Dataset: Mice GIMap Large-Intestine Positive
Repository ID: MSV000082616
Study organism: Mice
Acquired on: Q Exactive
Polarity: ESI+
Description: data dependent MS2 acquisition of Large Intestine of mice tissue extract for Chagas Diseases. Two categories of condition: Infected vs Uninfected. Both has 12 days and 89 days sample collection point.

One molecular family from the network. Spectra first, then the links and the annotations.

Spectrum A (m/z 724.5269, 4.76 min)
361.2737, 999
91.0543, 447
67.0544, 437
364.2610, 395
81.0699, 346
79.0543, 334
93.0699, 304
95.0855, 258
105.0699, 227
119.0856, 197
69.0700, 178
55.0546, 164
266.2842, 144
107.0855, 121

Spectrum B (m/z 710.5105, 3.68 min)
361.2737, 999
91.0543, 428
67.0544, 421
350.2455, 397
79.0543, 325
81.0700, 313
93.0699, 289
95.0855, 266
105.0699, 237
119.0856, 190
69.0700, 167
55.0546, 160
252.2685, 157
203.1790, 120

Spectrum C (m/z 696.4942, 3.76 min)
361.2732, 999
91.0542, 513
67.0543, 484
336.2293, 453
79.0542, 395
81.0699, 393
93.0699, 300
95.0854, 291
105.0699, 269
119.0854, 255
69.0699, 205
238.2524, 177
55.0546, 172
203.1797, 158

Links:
C to A: +28.0327, +C2H4
C to B: +14.0163, +CH2

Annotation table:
C: Fragments: 361.2732 C23H37O3+, 91.0542 C7H7+. Lipid PE O-34:5 (C39H70NO7P, [M+H]+); chains and positions are not fixed. Estimated probability 0.95.
A: Fragment formulas: 364.2610 C18H39NO4P+, 361.2737 C23H37O3+, 91.0543 C7H7+, 81.0699 C6H9+, 79.0543 C6H7+, 67.0544 C5H7+. Composition C41H75NO7P+; not identified further. Class: Glycerophospholipids. Estimated probability 1.00.
B: Composition C40H73NO7P+; not identified further. Class: Glycerophospholipids.
